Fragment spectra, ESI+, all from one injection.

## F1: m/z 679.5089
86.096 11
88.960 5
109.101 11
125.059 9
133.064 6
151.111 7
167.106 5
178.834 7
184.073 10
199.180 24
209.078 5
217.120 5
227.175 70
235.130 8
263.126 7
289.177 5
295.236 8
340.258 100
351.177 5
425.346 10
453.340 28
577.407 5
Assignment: The ion is C36H67N6O6+. Elutes at 10.4 min.
Peak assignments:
- m/z 86.096 C5H12N+
- m/z 109.101 C8H13+
- m/z 125.059 C7H9O2+
- m/z 133.064 C9H9O+
- m/z 151.111 C10H15O+
- m/z 167.106 C10H15O2+
- m/z 199.180 C11H23N2O+
- m/z 209.078 C7H9N6O2+
- m/z 217.120 C14H17O2+
- m/z 227.175 C12H23N2O2+
- m/z 235.130 C10H15N6O+
- m/z 295.236 C17H31N2O2+
- m/z 340.258 C18H34N3O3+
- m/z 425.346 C23H45N4O3+

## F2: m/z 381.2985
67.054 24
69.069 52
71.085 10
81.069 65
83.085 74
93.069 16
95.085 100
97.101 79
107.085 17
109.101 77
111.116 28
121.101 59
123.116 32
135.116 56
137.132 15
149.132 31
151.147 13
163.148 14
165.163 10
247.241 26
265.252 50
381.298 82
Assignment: The ion is C23H41O4+. Elutes at 10.8 min.
Peak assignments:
- m/z 67.054 C5H7+
- m/z 69.069 C5H9+
- m/z 71.085 C5H11+
- m/z 81.069 C6H9+
- m/z 83.085 C6H11+
- m/z 93.069 C7H9+
- m/z 95.085 C7H11+
- m/z 97.101 C7H13+
- m/z 107.085 C8H11+
- m/z 109.101 C8H13+
- m/z 111.116 C8H15+
- m/z 121.101 C9H13+
- m/z 123.116 C9H15+
- m/z 135.116 C10H15+
- m/z 137.132 C10H17+
- m/z 149.132 C11H17+
- m/z 151.147 C11H19+
- m/z 163.148 C12H19+
- m/z 165.163 C12H21+
- m/z 247.241 C18H31+ (C5H10O4 lost)
- m/z 265.252 C18H33O+ (C5H8O3 lost)
- m/z 381.298 precursor

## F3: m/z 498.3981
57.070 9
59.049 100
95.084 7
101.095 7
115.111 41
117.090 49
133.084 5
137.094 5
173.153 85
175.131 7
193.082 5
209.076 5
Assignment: C25H56NO8+; most likely C25H52O8 as [M+NH4]+. No structure assigned. Elutes at 9.5 min.
Peak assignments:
- m/z 57.070 C4H9+
- m/z 59.049 C3H7O+
- m/z 95.084 C7H11+
- m/z 101.095 C6H13O+
- m/z 115.111 C7H15O+
- m/z 117.090 C6H13O2+
- m/z 173.153 C10H21O2+
- m/z 175.131 C9H19O3+
Structure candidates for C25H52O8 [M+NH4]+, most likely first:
- CCCCOCC(C)OCC(C)OCC(C)OCC(C)OCC(C)OCC(C)OCC(C)O: 0.36
- CCCCOC(C)COC(C)COC(C)COC(C)COC(C)COC(C)COC(C)CO: 0.07
- CCC(C)OCC(C)OCC(C)OCC(C)OCC(C)OCC(C)OCC(C)OCC(C)O: 0.05
- CC(C)COC(C)COC(C)COC(C)COC(C)COC(C)COC(C)COC(C)CO: 0.04
- other: 0.48

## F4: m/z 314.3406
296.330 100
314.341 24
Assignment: C20H44NO+; most likely C20H43NO as [M+H]+. No structure assigned. Elutes at 9.4 min.
Peak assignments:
- m/z 296.330 C20H42N+ (H2O lost)
- m/z 314.341 precursor
Structure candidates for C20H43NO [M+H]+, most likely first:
- Paecilaminol, CCC(C)CC(C)CCCCCCCCCCC(O)C(C)N: 0.46
- 3-amino-2-methylnonadecan-4-ol, CCCCCCCCCCCCCCCC(O)C(N)C(C)C: 0.03
- 18-(dimethylamino)octadecan-7-ol, CCCCCCC(O)CCCCCCCCCCCN(C)C: 0.03
- other: 0.48

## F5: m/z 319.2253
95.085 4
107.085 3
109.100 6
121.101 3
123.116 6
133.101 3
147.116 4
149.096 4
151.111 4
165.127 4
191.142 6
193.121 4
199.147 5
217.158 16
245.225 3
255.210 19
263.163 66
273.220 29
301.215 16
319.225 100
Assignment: Level 3: related to the [M+H-H2O]+ ion of 7-hydroxy-1,4a-dimethyl-9-oxo-7-propan-2-yl-2,3,4,4b,5,6,10,10a-octahydrophenanthrene-1-carboxylic acid, CC(C)C1(O)C=C2C(=O)CC3C(C)(C(=O)O)CCCC3(C)C2CC1, with +H2 (+2.0157 Da). That gives C20H31O3+. The scaffold is a hypothesis. Elutes at 9.6 min.
Peak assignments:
- m/z 95.085 C7H11+
- m/z 107.085 C8H11+
- m/z 109.100 C8H13+
- m/z 121.101 C9H13+ (C11H18O3 lost)
- m/z 123.116 C9H15+ (C11H16O3 lost)
- m/z 133.101 C10H13+ (C10H18O3 lost)
- m/z 147.116 C11H15+ (C9H16O3 lost)
- m/z 149.096 C10H13O+ (C10H18O2 lost)
- m/z 151.111 C10H15O+ (C10H16O2 lost)
- m/z 165.127 C11H17O+ (C9H14O2 lost)
- m/z 191.142 C13H19O+ (C7H12O2 lost)
- m/z 199.147 C15H19+ (C5H12O3 lost)
- m/z 217.158 C15H21O+ (C5H10O2 lost)
- m/z 245.225 C18H29+ (C2H2O3 lost)
- m/z 255.210 C19H27+ (CH2O2 + H2O lost)
- m/z 263.163 C16H23O3+ (C4H8 lost)
- m/z 273.220 C19H29O+ (CH2O2 lost)
- m/z 301.215 C20H29O2+ (H2O lost)
- m/z 319.225 precursor

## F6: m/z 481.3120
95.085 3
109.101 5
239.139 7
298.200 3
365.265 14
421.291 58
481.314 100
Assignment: C25H46NaO7+; most likely C25H46O7 as [M+Na]+. No structure assigned. Elutes at 10.5 min.
Peak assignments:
- m/z 95.085 C7H11+
- m/z 109.101 C8H13+
- m/z 365.265 C20H38NaO4+ (C5H8O3 lost)
- m/z 421.291 C23H42NaO5+ (C2H4O2 lost)
- m/z 481.314 precursor
Structure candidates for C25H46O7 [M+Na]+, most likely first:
- CCCCCCCCCCCCCCCC(CC(=O)OC(CO)COC(C)=O)OC(C)=O: 0.10
- other: 0.90

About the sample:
Source given for the study: environmental samples
Mass spectrometer: LTQ Orbitrap Elite
Study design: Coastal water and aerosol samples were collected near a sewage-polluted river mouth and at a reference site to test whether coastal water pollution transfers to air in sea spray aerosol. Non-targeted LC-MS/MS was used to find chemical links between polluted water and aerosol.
Run details: material: sea spray aerosol on filter
Dataset: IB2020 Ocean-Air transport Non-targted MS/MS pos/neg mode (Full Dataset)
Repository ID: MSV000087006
